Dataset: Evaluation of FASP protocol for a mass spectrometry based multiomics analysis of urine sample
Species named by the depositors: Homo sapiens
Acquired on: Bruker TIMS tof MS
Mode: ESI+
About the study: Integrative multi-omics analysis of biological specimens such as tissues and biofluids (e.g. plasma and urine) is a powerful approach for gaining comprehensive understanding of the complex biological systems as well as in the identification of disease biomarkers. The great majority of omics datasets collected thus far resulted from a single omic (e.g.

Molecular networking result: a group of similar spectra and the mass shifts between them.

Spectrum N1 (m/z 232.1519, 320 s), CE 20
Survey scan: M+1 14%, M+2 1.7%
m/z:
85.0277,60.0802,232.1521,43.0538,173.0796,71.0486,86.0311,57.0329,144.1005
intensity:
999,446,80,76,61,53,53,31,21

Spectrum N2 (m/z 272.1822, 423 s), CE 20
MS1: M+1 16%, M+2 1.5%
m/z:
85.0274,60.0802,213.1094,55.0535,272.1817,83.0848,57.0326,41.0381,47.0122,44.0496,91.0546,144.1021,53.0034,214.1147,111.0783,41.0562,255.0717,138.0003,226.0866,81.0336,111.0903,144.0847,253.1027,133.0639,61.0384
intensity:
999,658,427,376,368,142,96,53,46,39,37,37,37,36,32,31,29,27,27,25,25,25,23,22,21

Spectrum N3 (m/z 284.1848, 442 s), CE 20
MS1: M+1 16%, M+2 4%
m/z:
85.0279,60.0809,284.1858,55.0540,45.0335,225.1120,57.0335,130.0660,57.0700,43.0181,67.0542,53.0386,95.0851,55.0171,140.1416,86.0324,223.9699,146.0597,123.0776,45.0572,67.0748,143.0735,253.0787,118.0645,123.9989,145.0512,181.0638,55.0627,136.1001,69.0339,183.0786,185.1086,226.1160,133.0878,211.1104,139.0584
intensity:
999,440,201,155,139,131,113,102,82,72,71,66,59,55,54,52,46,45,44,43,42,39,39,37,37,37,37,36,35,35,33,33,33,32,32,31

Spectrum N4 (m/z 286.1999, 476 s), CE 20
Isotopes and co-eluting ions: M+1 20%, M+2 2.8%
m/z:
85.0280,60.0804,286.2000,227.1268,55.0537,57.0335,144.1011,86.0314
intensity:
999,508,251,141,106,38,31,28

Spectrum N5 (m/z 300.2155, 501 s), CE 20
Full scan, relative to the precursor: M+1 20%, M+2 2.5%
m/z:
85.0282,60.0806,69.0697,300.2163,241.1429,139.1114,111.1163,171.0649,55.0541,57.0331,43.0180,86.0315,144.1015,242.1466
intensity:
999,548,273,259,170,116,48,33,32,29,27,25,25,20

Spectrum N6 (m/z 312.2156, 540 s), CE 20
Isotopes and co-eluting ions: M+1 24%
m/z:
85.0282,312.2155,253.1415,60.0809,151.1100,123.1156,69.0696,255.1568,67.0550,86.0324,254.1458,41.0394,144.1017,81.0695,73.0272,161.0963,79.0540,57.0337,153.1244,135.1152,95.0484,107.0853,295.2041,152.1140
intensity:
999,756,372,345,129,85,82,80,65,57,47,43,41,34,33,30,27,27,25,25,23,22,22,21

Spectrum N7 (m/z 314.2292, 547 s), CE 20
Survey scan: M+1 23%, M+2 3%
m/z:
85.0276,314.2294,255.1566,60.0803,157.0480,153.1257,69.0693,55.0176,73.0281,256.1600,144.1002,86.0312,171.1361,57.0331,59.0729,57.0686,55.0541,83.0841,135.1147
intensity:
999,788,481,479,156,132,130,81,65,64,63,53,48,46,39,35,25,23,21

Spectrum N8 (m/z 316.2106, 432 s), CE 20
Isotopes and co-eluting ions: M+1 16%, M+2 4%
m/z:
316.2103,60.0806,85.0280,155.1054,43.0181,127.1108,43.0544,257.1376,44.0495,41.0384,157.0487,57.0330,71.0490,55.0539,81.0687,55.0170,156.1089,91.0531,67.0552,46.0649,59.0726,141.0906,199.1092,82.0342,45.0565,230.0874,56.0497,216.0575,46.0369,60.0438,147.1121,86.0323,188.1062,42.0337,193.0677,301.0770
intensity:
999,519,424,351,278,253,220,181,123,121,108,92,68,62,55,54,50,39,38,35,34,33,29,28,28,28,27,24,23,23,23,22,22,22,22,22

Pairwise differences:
N4 to N5: +14.0157, +CH2
N5 to N7: +14.0137, +CH2
N5 to N6: +12.0001, +C
N2 to N5: +28.0334, +C2H4
N3 to N5: +16.0307, +CH4
N5 to N8: +15.9950, +O
N1 to N4: +54.0479, +C4H6

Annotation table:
N5: CAR 9:1, C16H29NO4, [M+H]+; acylcarnitine by its class-specific fragments.
N4: Assigned ions: 227.1268 C12H19O4+, 85.0280 C4H5O2+, 60.0804 C3H10N+. Ion formula C15H28NO4+; adduct and structure open.
N7: Fragments: 255.1566 C14H23O4+, 157.0480 C7H9O4+, 85.0276 C4H5O2+, 60.0803 C3H10N+. Lipid: CAR 10:1 (C17H31NO4, [M+H]+).
N6: Fragments are those of a acylcarnitine. Mass fits CAR 10:2, C17H29NO4, as [M+H]+.
N2: Fragments: 213.1094 C11H17O4+, 85.0274 C4H5O2+, 60.0802 C3H10N+. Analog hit: CAR 5:1 | [M]+ | delta +28.0313 | +C2H4. That gives C14H26NO4+. The scaffold is a hypothesis.
N3: Fragment formulas: 85.0279 C4H5O2+, 60.0809 C3H10N+, 55.0540 C4H7+, 45.0335 C2H5O+. Level 3: CAR 8:2 | C15H25NO4 | [M+H]+.
N8: [M+H]+ of CAR 9:1;O, C16H29NO5 (rule-based lipid annotation).
N1: Fragment formulas: 85.0277 C4H5O2+, 60.0802 C3H10N+. CAR 4:0, C11H21NO4, [M+H]+; acylcarnitine by its class-specific fragments.
